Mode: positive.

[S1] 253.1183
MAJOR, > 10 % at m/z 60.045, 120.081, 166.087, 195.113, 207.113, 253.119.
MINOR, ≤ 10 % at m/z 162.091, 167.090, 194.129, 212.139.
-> C12H16N2O4, [M+H]+: Ser-phe or an isomer (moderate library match). c1ccc(CC(NC(=O)C(N)CO)C(=O)O)cc1. Observed at 45 s.
Peak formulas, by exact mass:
  253.119 C12H17N2O4+ precursor
  207.113 C11H15N2O2+ (loss of CH2O2)
  195.113 C10H15N2O2+ (loss of C2H2O2)
  166.087 C9H12NO2+ (loss of C3H5NO2)
  162.091 C10H12NO+ (loss of C2H5NO3)
  120.081 C8H10N+
  60.045 C2H6NO+

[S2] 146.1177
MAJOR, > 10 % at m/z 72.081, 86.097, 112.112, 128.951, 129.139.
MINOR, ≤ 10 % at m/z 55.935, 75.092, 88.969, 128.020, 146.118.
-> Composition C7H16NO2+; not identified further. Confidence 1.00. Observed at 48 s.
Peak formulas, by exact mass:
  146.118 C7H16NO2+ precursor
  86.097 C5H12N+ (loss of C2H4O2)
  72.081 C4H10N+ (loss of C3H6O2)

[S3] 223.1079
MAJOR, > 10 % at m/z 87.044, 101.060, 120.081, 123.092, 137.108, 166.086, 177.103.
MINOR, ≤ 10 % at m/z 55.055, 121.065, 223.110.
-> Level 3: C11H14N2O3 | [M+H]+ | Glycyl-L-phenylalanine or isomer | NCC(=O)NC(Cc1ccccc1)C(=O)O. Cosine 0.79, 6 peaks. Observed at 50 s.
Peak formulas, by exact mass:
  223.110 C11H15N2O3+ precursor
  177.103 C10H13N2O+ (loss of CH2O2)
  166.086 C9H12NO2+ (loss of C2H3NO)
  120.081 C8H10N+

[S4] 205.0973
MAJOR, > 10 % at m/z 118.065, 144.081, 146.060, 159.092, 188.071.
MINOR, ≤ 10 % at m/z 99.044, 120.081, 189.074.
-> Level 2: Tryptophan | C11H12N2O2 | [M+H]+ | NC(Cc1c[nH]c2ccccc12)C(=O)O Ambiguous: O=C(O)CNCc1c[nH]c2ccccc12 fits too. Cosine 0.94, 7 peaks. Observed at 51 s.
Peak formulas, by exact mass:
  188.071 C11H10NO2+ (loss of NH3)
  159.092 C10H11N2+ (loss of CH2O2)
  146.060 C9H8NO+ (loss of C2H5NO)
  144.081 C10H10N+ (loss of CH3NO2)
  118.065 C8H8N+ (loss of C3H5NO2)

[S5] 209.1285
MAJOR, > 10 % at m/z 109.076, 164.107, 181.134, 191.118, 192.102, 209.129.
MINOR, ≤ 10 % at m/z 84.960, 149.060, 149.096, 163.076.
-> Composition C11H17N2O2+; not identified further. Confidence 1.00. Observed at 54 s.
Peak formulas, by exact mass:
  209.129 C11H17N2O2+ precursor
  192.102 C11H14NO2+ (loss of NH3)
  191.118 C11H15N2O+ (loss of H2O)
  181.134 C10H17N2O+ (loss of CO)
  164.107 C10H14NO+ (loss of CH3NO)
  163.076 C10H11O2+ (loss of CH6N2)
  149.096 C10H13O+ (loss of CH4N2O)
  149.060 C9H9O2+ (loss of C2H8N2)
  109.076 C6H9N2+

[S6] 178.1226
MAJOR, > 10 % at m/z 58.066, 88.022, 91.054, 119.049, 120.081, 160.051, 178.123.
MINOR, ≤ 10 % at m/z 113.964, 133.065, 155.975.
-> Composition C11H16NO+; not identified further. Confidence 1.00. Observed at 56 s.
Peak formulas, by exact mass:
  178.123 C11H16NO+ precursor
  133.065 C9H9O+ (loss of C2H7N)
  120.081 C8H10N+ (loss of C3H6O)
  119.049 C8H7O+ (loss of C3H9N)
  91.054 C7H7+ (loss of C4H9NO)
  58.066 C3H8N+
Possible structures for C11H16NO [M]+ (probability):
  (2-formylphenyl)methyl-trimethylazanium, C[N+](C)(C)Cc1ccccc1C=O 38%
  trimethyl(phenacyl)azanium, C[N+](C)(C)CC(=O)c1ccccc1 17%
  (3-formylphenyl)methyl-trimethylazanium, C[N+](C)(C)Cc1cccc(C=O)c1 5%
  (4-formylphenyl)methyl-trimethylazanium, C[N+](C)(C)Cc1ccc(C=O)cc1 5%
  trimethyl-(4-methylbenzoyl)azanium, Cc1ccc(C(=O)[N+](C)(C)C)cc1 4%
  other 31%

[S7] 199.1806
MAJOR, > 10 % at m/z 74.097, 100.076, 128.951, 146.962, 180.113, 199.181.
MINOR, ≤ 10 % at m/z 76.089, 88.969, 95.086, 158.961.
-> C11H23N2O+; most likely C11H22N2O as [M+H]+. No structure assigned. Class: Organic carbonic acids and derivatives. Confidence 0.95. Observed at 60 s.
Peak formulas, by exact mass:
  199.181 C11H23N2O+ precursor
  100.076 C5H10NO+ (loss of C6H13N)
  95.086 C7H11+
  74.097 C4H12N+
Possible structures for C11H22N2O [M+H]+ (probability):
  3-cyclohexyl-1,1-diethylurea, CCN(CC)C(=O)NC1CCCCC1 18%
  other 82%

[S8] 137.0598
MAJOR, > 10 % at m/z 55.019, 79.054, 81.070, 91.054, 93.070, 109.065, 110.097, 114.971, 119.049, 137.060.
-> Composition C8H9O2+; not identified further. Confidence 1.00. Observed at 70 s.
Peak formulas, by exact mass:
  137.060 C8H9O2+ precursor
  119.049 C8H7O+ (loss of H2O)
  109.065 C7H9O+ (loss of CO)
  93.070 C7H9+ (loss of CO2)
  91.054 C7H7+ (loss of CH2O2)
  81.070 C6H9+ (loss of C2O2)
  79.054 C6H7+ (loss of C2H2O2)
  55.019 C3H3O+ (loss of C5H6O)
Possible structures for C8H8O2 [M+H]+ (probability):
  Phenylacetic acid, O=C(O)Cc1ccccc1 13%
  5-[(E)-but-2-enylidene]furan-2-one, CC=CC=C1C=CC(=O)O1 3%
  other 84%

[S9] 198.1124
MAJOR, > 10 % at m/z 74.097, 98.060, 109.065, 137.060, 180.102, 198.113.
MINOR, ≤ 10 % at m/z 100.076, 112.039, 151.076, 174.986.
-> C10H16NO3+; most likely C10H15NO3 as [M+H]+. No structure assigned. Confidence 0.77. Observed at 76 s.
Peak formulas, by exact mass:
  198.113 C10H16NO3+ precursor
  180.102 C10H14NO2+ (loss of H2O)
  151.076 C9H11O2+ (loss of CH5NO)
  137.060 C8H9O2+ (loss of C2H7NO)
  112.039 C5H6NO2+ (loss of C5H10O)
  109.065 C7H9O+ (loss of C3H7NO2)
  100.076 C5H10NO+ (loss of C5H6O2)
  98.060 C5H8NO+
  74.097 C4H12N+

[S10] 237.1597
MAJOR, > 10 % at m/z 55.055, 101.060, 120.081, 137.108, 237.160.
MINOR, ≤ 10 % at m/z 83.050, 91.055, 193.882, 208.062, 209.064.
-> Composition C13H21N2O2+; not identified further. Confidence 0.98. Observed at 80 s.
Peak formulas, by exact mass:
  237.160 C13H21N2O2+ precursor
  137.108 C8H13N2+
  120.081 C8H10N+
  101.060 C5H9O2+
  91.055 C7H7+
  83.050 C5H7O+
  55.055 C4H7+

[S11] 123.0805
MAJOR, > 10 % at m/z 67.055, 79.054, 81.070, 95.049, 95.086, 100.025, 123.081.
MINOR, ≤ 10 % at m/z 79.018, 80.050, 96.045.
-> Composition C8H11O+; not identified further. Confidence 1.00. Observed at 87 s.
Peak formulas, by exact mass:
  123.081 C8H11O+ precursor
  95.086 C7H11+ (loss of CO)
  95.049 C6H7O+ (loss of C2H4)
  81.070 C6H9+ (loss of C2H2O)
  79.054 C6H7+ (loss of C2H4O)
  79.018 C5H3O+ (loss of C3H8)
  67.055 C5H7+ (loss of C3H4O)

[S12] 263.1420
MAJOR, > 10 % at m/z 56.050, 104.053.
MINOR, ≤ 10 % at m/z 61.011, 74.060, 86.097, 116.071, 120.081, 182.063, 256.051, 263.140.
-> C11H23N2O3S+; most likely C11H22N2O3S as [M+H]+. No structure assigned. Class: Carboxylic acids and derivatives. Confidence 0.97. Observed at 106 s.
Peak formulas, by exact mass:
  263.140 C11H23N2O3S+ precursor
  120.081 C8H10N+
  116.071 C5H10NO2+
  104.053 C4H10NS+
  86.097 C5H12N+
  74.060 C3H8NO+
  61.011 C2H5S+
  56.050 C3H6N+
Possible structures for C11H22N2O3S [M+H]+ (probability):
  methionylisoleucine, CCC(C)C(NC(=O)C(N)CCSC)C(=O)O 30%
  Met-Leu, CSCCC(N)C(=O)NC(CC(C)C)C(=O)O 17%
  other 53%

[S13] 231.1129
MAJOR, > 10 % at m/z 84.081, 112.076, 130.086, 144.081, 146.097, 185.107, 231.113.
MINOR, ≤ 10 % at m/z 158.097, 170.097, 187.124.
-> C13H15N2O2+; most likely C13H14N2O2 as [M+H]+. No structure assigned. Confidence 0.93. Observed at 108 s.
Peak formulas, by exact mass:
  231.113 C13H15N2O2+ precursor
  187.124 C12H15N2+ (loss of CO2)
  185.107 C12H13N2+ (loss of CH2O2)
  170.097 C12H12N+ (loss of CH3NO2)
  158.097 C11H12N+ (loss of C2H3NO2)
  146.097 C10H12N+ (loss of C3H3NO2)
  144.081 C10H10N+ (loss of C3H5NO2)
  112.076 C6H10NO+
  84.081 C5H10N+

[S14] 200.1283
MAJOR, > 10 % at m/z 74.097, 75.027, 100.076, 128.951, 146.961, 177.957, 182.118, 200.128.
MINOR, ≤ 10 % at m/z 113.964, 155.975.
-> Composition C10H18NO3+; not identified further. Confidence 0.99. Observed at 110 s.
Peak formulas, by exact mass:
  200.128 C10H18NO3+ precursor
  182.118 C10H16NO2+ (loss of H2O)
  100.076 C5H10NO+
  74.097 C4H12N+

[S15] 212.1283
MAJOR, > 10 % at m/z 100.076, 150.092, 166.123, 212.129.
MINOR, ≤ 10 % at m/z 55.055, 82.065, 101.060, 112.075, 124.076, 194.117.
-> C11H18NO3+; most likely C11H17NO3 as [M+H]+. No structure assigned. Confidence 0.80. Observed at 119 s.
Peak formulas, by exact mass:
  212.129 C11H18NO3+ precursor
  166.123 C10H16NO+ (loss of CH2O2)
  150.092 C9H12NO+ (loss of C2H6O2)
  124.076 C7H10NO+ (loss of C4H8O2)
  112.075 C6H10NO+
  101.060 C5H9O2+
  100.076 C5H10NO+
  82.065 C5H8N+
  55.055 C4H7+

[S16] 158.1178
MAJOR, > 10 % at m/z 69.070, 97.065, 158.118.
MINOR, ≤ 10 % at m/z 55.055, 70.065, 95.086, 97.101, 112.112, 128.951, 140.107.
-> Composition C8H16NO2+; not identified further. Confidence 1.00. Observed at 120 s.
Peak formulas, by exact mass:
  158.118 C8H16NO2+ precursor
  140.107 C8H14NO+ (loss of H2O)
  112.112 C7H14N+ (loss of CH2O2)
  97.101 C7H13+ (loss of CH3NO2)
  97.065 C6H9O+ (loss of C2H7NO)
  95.086 C7H11+ (loss of CH5NO2)
  70.065 C4H8N+ (loss of C4H8O2)
  69.070 C5H9+ (loss of C3H7NO2)
  55.055 C4H7+

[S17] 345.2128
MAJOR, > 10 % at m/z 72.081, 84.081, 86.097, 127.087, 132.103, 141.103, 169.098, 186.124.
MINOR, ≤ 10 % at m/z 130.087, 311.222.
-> C15H29N4O5+; most likely C15H28N4O5 as [M+H]+. No structure assigned. Confidence 0.94. Observed at 123 s.
Peak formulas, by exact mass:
  186.124 C8H16N3O2+
  169.098 C8H13N2O2+
  141.103 C7H13N2O+
  132.103 C6H14NO2+
  130.087 C6H12NO2+
  127.087 C6H11N2O+
  86.097 C5H12N+
  84.081 C5H10N+
  72.081 C4H10N+
Possible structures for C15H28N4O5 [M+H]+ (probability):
  Asn-Val-Ile, CCC(C)C(NC(=O)C(NC(=O)C(N)CC(N)=O)C(C)C)C(=O)O 11%
  Asn-Val-Leu, CC(C)CC(NC(=O)C(NC(=O)C(N)CC(N)=O)C(C)C)C(=O)O 5%
  other 84%

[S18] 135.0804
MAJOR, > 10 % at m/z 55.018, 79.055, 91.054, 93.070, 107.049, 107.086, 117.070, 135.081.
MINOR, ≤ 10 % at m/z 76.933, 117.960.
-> Composition C9H11O+; not identified further. Confidence 1.00. Observed at 124 s.
Peak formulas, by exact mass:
  135.081 C9H11O+ precursor
  117.070 C9H9+ (loss of H2O)
  107.086 C8H11+ (loss of CO)
  107.049 C7H7O+ (loss of C2H4)
  93.070 C7H9+ (loss of C2H2O)
  91.054 C7H7+ (loss of C2H4O)
  79.055 C6H7+ (loss of C3H4O)
  55.018 C3H3O+ (loss of C6H8)

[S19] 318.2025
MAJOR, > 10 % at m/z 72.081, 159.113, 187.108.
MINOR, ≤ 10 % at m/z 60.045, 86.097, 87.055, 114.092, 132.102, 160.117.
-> C14H28N3O5+; most likely C14H27N3O5 as [M+H]+. No structure assigned. Class: Carboxylic acids and derivatives. Confidence 1.00. Observed at 125 s.
Peak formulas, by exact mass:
  187.108 C8H15N2O3+
  159.113 C7H15N2O2+
  132.102 C6H14NO2+
  114.092 C6H12NO+
  87.055 C3H7N2O+
  86.097 C5H12N+
  72.081 C4H10N+
  60.045 C2H6NO+
Possible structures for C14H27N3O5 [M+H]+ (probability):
  Ser-Val-Leu, CC(C)CC(NC(=O)C(NC(=O)C(N)CO)C(C)C)C(=O)O 15%
  Ser-Val-Ile, CCC(C)C(NC(=O)C(NC(=O)C(N)CO)C(C)C)C(=O)O 12%
  other 73%

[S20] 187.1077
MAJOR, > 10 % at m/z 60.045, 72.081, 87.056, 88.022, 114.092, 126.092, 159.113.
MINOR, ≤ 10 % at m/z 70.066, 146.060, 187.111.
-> Composition C8H15N2O3+; not identified further. Class: Carboxylic acids and derivatives. Confidence 1.00. Observed at 125 s.
Peak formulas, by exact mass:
  159.113 C7H15N2O2+ (loss of CO)
  126.092 C7H12NO+ (loss of CH3NO2)
  114.092 C6H12NO+ (loss of C2H3NO2)
  87.056 C3H7N2O+
  72.081 C4H10N+
  60.045 C2H6NO+

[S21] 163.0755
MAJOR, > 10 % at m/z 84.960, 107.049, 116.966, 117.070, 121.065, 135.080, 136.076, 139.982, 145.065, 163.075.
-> Composition C10H11O2+; not identified further. Confidence 0.93. Observed at 126 s.
Peak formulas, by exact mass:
  163.075 C10H11O2+ precursor
  145.065 C10H9O+ (loss of H2O)
  135.080 C9H11O+ (loss of CO)
  121.065 C8H9O+ (loss of C2H2O)
  117.070 C9H9+ (loss of CH2O2)
  107.049 C7H7O+ (loss of C3H4O)

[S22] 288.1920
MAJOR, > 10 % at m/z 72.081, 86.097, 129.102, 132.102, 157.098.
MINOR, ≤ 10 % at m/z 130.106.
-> C13H26N3O4+; most likely C13H25N3O4 as [M+H]+. No structure assigned. Confidence 1.00. Observed at 128 s.
Peak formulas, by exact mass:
  157.098 C7H13N2O2+
  132.102 C6H14NO2+
  129.102 C6H13N2O+
  86.097 C5H12N+
  72.081 C4H10N+
Possible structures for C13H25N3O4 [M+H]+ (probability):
  Gly-Val-Leu, CC(C)CC(NC(=O)C(NC(=O)CN)C(C)C)C(=O)O 32%
  Gly-Val-Ile, CCC(C)C(NC(=O)C(NC(=O)CN)C(C)C)C(=O)O 7%
  other 61%

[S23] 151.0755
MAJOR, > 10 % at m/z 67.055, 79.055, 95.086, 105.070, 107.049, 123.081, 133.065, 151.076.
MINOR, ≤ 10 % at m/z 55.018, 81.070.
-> Composition C9H11O2+; not identified further. Confidence 1.00. Observed at 128 s.
Peak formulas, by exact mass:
  151.076 C9H11O2+ precursor
  133.065 C9H9O+ (loss of H2O)
  123.081 C8H11O+ (loss of CO)
  107.049 C7H7O+ (loss of C2H4O)
  105.070 C8H9+ (loss of CH2O2)
  95.086 C7H11+ (loss of C2O2)
  81.070 C6H9+ (loss of C3H2O2)
  79.055 C6H7+ (loss of C3H4O2)
  67.055 C5H7+ (loss of C4H4O2)
  55.018 C3H3O+ (loss of C6H8O)
Possible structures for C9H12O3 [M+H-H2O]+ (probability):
  4-(cyclopenten-1-yl)-4-oxobutanoic acid, O=C(O)CCC(=O)C1=CCCC1 12%
  3-(4-oxocyclohex-2-en-1-yl)propanoic acid, O=C(O)CCC1C=CC(=O)CC1 8%
  other 80%

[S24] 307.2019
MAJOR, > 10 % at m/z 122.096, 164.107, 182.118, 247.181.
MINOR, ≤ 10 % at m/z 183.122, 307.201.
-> Ion formula probably C17H27N2O3+. Confidence 0.51. Observed at 129 s.
Peak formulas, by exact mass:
  307.201 C17H27N2O3+ precursor
  247.181 C15H23N2O+ (loss of C2H4O2)
  182.118 C10H16NO2+
  164.107 C10H14NO+
  122.096 C8H12N+

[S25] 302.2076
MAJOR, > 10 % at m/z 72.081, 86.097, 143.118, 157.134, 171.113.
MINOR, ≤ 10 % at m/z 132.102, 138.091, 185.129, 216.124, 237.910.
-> C14H28N3O4+; most likely C14H27N3O4 as [M+H]+. No structure assigned. Confidence 0.99. Observed at 130 s.
Peak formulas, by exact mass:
  216.124 C10H18NO4+ (loss of C4H10N2)
  185.129 C9H17N2O2+
  171.113 C8H15N2O2+
  157.134 C8H17N2O+
  143.118 C7H15N2O+
  138.091 C8H12NO+
  132.102 C6H14NO2+
  86.097 C5H12N+
  72.081 C4H10N+
Possible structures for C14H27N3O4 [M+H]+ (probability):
  Ala-Val-Ile, CCC(C)C(NC(=O)C(NC(=O)C(C)N)C(C)C)C(=O)O 18%
  Ala-Val-Leu, CC(C)CC(NC(=O)C(NC(=O)C(C)N)C(C)C)C(=O)O 12%
  other 70%

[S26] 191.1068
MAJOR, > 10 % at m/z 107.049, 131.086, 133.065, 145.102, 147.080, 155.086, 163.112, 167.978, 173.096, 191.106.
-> Composition C12H15O2+; not identified further. May be an in-source fragment. Confidence 1.00. Observed at 135 s.
Peak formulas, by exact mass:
  191.106 C12H15O2+ precursor
  173.096 C12H13O+ (loss of H2O)
  163.112 C11H15O+ (loss of CO)
  155.086 C12H11+ (loss of 2 H2O)
  147.080 C10H11O+ (loss of C2H4O)
  145.102 C11H13+ (loss of CH2O2)
  133.065 C9H9O+ (loss of C3H6O)
  131.086 C10H11+ (loss of C2H4O2)
  107.049 C7H7O+ (loss of C5H8O)

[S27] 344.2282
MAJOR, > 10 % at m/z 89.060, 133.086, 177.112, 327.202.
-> [M+NH4]+ of C14H30O8: heptaethylene glycol, OCCOCCOCCOCCOCCOCCOCCO. Confidence 0.96. Observed at 135 s.
Peak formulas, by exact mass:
  327.202 C14H31O8+ (loss of NH3)
  177.112 C8H17O4+ from *CCOCCOCCOCCO
  133.086 C6H13O3+ from *CCOCCOCCO
  89.060 C4H9O2+ from *CCOCCO
Possible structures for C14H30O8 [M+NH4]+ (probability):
  heptaethylene glycol, OCCOCCOCCOCCOCCOCCOCCO 96%
  other 4%

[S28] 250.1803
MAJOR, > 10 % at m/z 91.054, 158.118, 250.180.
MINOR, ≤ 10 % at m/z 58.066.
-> C15H24NO2+; most likely C15H24NO2 as [M]+. No structure assigned. Confidence 0.90. Observed at 136 s.
Peak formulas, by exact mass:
  250.180 C15H24NO2+ precursor
  158.118 C8H16NO2+ (loss of C7H8)
  91.054 C7H7+
  58.066 C3H8N+
Possible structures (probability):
  C[N+](C)(CCCCCC(=O)O)Cc1ccccc1 as [M]+ (in silico) 21%
  8-(benzylamino)octanoic acid, O=C(O)CCCCCCCNCc1ccccc1 as [M+H]+ 3%
  other 76%

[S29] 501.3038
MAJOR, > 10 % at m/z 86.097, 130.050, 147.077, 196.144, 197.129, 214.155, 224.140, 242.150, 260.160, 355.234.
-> C22H41N6O7+; most likely C22H40N6O7 as [M+H]+. No structure assigned. Class: Polypeptides. Confidence 0.98. Observed at 136 s.
Peak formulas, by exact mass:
  355.234 C17H31N4O4+
  260.160 C11H22N3O4+
  242.150 C11H20N3O3+
  224.140 C11H18N3O2+
  214.155 C10H20N3O2+
  197.129 C10H17N2O2+
  196.144 C10H18N3O+
  147.077 C5H11N2O3+
  130.050 C5H8NO3+
  86.097 C5H12N+
Possible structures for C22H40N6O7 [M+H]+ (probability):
  CC(C)CC(NC(=O)C(N)CCC(N)=O)C(=O)NC(CC(C)C)C(=O)NC(CCC(N)=O)C(=O)O (in silico) 11%
  CCC(C)C(NC(=O)C(N)CCC(N)=O)C(=O)NC(CC(C)C)C(=O)NC(CCC(N)=O)C(=O)O (in silico) 4%
  other 85%

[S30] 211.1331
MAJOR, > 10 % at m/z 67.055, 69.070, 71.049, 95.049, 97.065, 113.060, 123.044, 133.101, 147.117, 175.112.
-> Composition C12H19O3+; not identified further. Confidence 1.00. Observed at 138 s.
Peak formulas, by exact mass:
  175.112 C12H15O+ (loss of 2 H2O)
  147.117 C11H15+ (loss of CH2O2 + H2O)
  133.101 C10H13+ (loss of C2H6O3)
  123.044 C7H7O2+ (loss of C5H12O)
  113.060 C6H9O2+ (loss of C6H10O)
  97.065 C6H9O+
  95.049 C6H7O+
  71.049 C4H7O+
  69.070 C5H9+
  67.055 C5H7+

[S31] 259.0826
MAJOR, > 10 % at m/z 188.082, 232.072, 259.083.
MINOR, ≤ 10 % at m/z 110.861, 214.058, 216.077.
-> C12H11N4O3+; most likely C12H10N4O3 as [M+H]+. No structure assigned. Class: Pteridines and derivatives. Confidence 0.98. Observed at 143 s.
Peak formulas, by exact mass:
  259.083 C12H11N4O3+ precursor
  232.072 C11H10N3O3+ (loss of HCN)
  216.077 C11H10N3O2+ (loss of HNCO)
  188.082 C10H10N3O+ (loss of C2HNO2)
Possible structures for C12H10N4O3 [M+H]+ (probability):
  8-methoxy-7-methyl-1H-benzo[g]pteridine-2,4-dione, COc1cc2nc3[nH]c(=O)[nH]c(=O)c3nc2cc1C 10%
  11-hydroxylumichrome, Cc1cc2nc3[nH]c(=O)[nH]c(=O)c3nc2cc1CO 7%
  other 83%

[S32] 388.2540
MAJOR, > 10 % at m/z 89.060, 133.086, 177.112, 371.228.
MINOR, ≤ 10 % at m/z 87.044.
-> [M+NH4]+ of C16H34O9: Octaethylene glycol, OCCOCCOCCOCCOCCOCCOCCOCCO. Class: Organooxygen compounds. Confidence 0.90. Observed at 148 s.
Peak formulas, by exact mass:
  371.228 C16H35O9+ (loss of NH3)
  177.112 C8H17O4+ from *CCOCCOCCOCCO
  133.086 C6H13O3+ from *CCOCCOCCO
  89.060 C4H9O2+ from *CCOCCO
Possible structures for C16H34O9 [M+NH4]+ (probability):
  Octaethylene glycol, OCCOCCOCCOCCOCCOCCOCCOCCO 90%
  other 10%

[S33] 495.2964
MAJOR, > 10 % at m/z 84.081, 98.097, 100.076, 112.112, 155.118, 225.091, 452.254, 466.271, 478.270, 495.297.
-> C28H39N4O4+; most likely C28H38N4O4 as [M+H]+. No structure assigned. Class: Macrolactams. Confidence 0.96. Observed at 148 s.
Peak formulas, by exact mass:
  495.297 C28H39N4O4+ precursor
  478.270 C28H36N3O4+ (loss of NH3)
  466.271 C27H36N3O4+ (loss of CH3N)
  452.254 C26H34N3O4+ (loss of C2H5N)
  225.091 C15H13O2+
  155.118 C8H15N2O+
  112.112 C7H14N+
  100.076 C5H10NO+
  98.097 C6H12N+
  84.081 C5H10N+
Possible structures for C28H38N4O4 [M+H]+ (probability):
  O=C1CC2NCCCNCCCCN(CCCN1)C(=O)CCc1ccc(O)c(c1)Oc1ccc2cc1 (in silico) 17%
  O=C1CC2NCCCNCCCCN(CCCN1)C(=O)C(Cc1ccc(O)cc1)c1cc2ccc1O (in silico) 3%
  other 80%

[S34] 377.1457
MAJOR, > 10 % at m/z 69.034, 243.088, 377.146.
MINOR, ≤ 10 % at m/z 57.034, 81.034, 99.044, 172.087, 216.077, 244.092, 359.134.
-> Putatively Riboflavin (C17H20N4O6, [M+H]+): Cc1cc2nc3c(O)nc(=O)nc-3n(CC(O)C(O)C(O)CO)c2cc1C. Observed at 150 s.
Peak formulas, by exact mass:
  377.146 C17H21N4O6+ precursor
  243.088 C12H11N4O2+ from *n1c2nc(=O)nc(O)c-2nc2cc(C)c(C)cc21
  216.077 C11H10N3O2+
  172.087 C10H10N3+
  99.044 C5H7O2+
  81.034 C5H5O+
  69.034 C4H5O+
  57.034 C3H5O+

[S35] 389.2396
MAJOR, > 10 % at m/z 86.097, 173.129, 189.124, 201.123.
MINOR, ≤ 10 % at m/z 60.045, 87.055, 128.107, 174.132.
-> C17H33N4O6+; most likely C17H32N4O6 as [M+H]+. No structure assigned. Class: Polypeptides. Confidence 0.98. Observed at 154 s.
Peak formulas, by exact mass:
  201.123 C9H17N2O3+
  189.124 C8H17N2O3+
  173.129 C8H17N2O2+
  87.055 C3H7N2O+
  86.097 C5H12N+
Possible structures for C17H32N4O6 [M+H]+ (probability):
  CC(C)CC(NC(=O)C(N)CO)C(=O)NC(CC(C)C)C(=O)NCC(=O)O (in silico) 12%
  CCC(C)C(NC(=O)C(N)CO)C(=O)NC(CC(C)C)C(=O)NCC(=O)O (in silico) 3%
  other 85%

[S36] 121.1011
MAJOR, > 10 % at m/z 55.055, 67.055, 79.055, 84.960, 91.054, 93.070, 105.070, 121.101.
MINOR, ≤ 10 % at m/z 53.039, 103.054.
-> Composition C9H13+; not identified further. Confidence 1.00. Observed at 155 s.
Peak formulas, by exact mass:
  121.101 C9H13+ precursor
  105.070 C8H9+ (loss of CH4)
  93.070 C7H9+ (loss of C2H4)
  91.054 C7H7+ (loss of C2H6)
  79.055 C6H7+ (loss of C3H6)
  67.055 C5H7+ (loss of C4H6)
  55.055 C4H7+ (loss of C5H6)
  53.039 C4H5+ (loss of C5H8)

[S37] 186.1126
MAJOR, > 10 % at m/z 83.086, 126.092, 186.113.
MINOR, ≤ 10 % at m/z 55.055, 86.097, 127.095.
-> Composition C9H16NO3+; not identified further. Confidence 0.99. Observed at 159 s.
Peak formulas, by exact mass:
  186.113 C9H16NO3+ precursor
  126.092 C7H12NO+ (loss of C2H4O2)
  83.086 C6H11+
  55.055 C4H7+

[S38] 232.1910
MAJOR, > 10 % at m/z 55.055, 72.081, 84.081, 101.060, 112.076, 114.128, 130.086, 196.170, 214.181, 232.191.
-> C12H26NO3+; most likely C12H25NO3 as [M+H]+. No structure assigned. Confidence 0.96. Observed at 160 s.
Peak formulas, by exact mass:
  232.191 C12H26NO3+ precursor
  214.181 C12H24NO2+ (loss of H2O)
  196.170 C12H22NO+ (loss of 2 H2O)
  130.086 C6H12NO2+
  114.128 C7H16N+
  112.076 C6H10NO+
  101.060 C5H9O2+
  84.081 C5H10N+
  72.081 C4H10N+
  55.055 C4H7+

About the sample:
Source: Rattus norvegicus
Acquired on: Q Exactive
Preparation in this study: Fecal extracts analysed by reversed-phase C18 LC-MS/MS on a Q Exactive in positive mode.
Setting: chronic disruption of rhythms
Material: feces
Treatment: prebiotic diet
Title: ONR Primary - Rat - fecal
